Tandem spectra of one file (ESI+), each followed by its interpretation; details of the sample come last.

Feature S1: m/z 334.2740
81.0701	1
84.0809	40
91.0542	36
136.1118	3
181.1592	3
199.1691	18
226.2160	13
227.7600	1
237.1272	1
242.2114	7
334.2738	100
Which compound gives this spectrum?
C21H36NO2+; most likely C21H36NO2 as [M]+. No structure assigned. Class: Benzene and substituted derivatives. Elutes at 4.3 min.
Peak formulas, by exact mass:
84.0809: C5H10N+
91.0542: C7H7+
136.1118: C9H14N+ (loss of C12H22O2)
181.1592: C12H21O+ (loss of C9H15NO)
199.1691: C12H23O2+ (loss of C9H13N)
226.2160: C14H28NO+ (loss of C7H8O)
242.2114: C14H28NO2+ (loss of C7H8)
334.2738: C21H36NO2+ (precursor)

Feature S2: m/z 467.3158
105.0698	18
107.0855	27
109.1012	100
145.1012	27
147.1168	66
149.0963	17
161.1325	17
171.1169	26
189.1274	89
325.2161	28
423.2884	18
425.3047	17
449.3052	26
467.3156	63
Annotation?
Composition C30H43O4+; not identified further. Class: Steroids and steroid derivatives. Elutes at 4.2 min.
Peak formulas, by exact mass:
105.0698: C8H9+
107.0855: C8H11+
109.1012: C8H13+
145.1012: C11H13+
147.1168: C11H15+
149.0963: C10H13O+
161.1325: C12H17+
171.1169: C13H15+
189.1274: C13H17O+
325.2161: C22H29O2+ (loss of C8H14O2)
423.2884: C28H39O3+ (loss of C2H4O)
425.3047: C28H41O3+ (loss of C2H2O)
449.3052: C30H41O3+ (loss of H2O)
467.3156: C30H43O4+ (precursor)

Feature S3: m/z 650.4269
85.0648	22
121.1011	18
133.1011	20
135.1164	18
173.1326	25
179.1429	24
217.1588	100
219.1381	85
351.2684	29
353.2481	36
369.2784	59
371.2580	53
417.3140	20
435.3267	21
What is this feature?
C36H60NO9+; most likely C36H56O9 as [M+NH4]+. No structure assigned. Elutes at 4.2 min.
Peak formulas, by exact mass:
85.0648: C5H9O+
133.1011: C10H13+
135.1164: C10H15+
173.1326: C13H17+
179.1429: C12H19O+
217.1588: C15H21O+
219.1381: C14H19O2+
351.2684: C25H35O+
353.2481: C24H33O2+
369.2784: C25H37O2+
371.2580: C24H35O3+

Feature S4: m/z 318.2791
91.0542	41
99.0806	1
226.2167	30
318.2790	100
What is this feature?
Composition C21H36NO+; not identified further. Elutes at 4.3 min.
Peak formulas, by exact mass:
91.0542: C7H7+
226.2167: C14H28NO+ (loss of C7H8)
318.2790: C21H36NO+ (precursor)

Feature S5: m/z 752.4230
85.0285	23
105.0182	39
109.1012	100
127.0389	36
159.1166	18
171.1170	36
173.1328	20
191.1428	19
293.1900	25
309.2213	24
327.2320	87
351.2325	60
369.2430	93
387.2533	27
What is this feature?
C39H62NO13+; most likely C39H58O13 as [M+NH4]+. No structure assigned. Elutes at 4.2 min.
Peak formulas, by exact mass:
85.0285: C4H5O2+
105.0182: C3H5O4+
109.1012: C8H13+
127.0389: C6H7O3+
159.1166: C12H15+
171.1170: C13H15+
173.1328: C13H17+
191.1428: C13H19O+
293.1900: C21H25O+
309.2213: C22H29O+
327.2320: C22H31O2+
351.2325: C24H31O2+
369.2430: C24H33O3+
387.2533: C24H35O4+

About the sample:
Organism: Cucumis melo
Instrument: Q Exactive
Material: root, start section
Time: 5 days
Treatment: Pseudomonas 1606 plus Bacillus FZB42
Title: bacterized roots
Tags: Bacterized melon roots
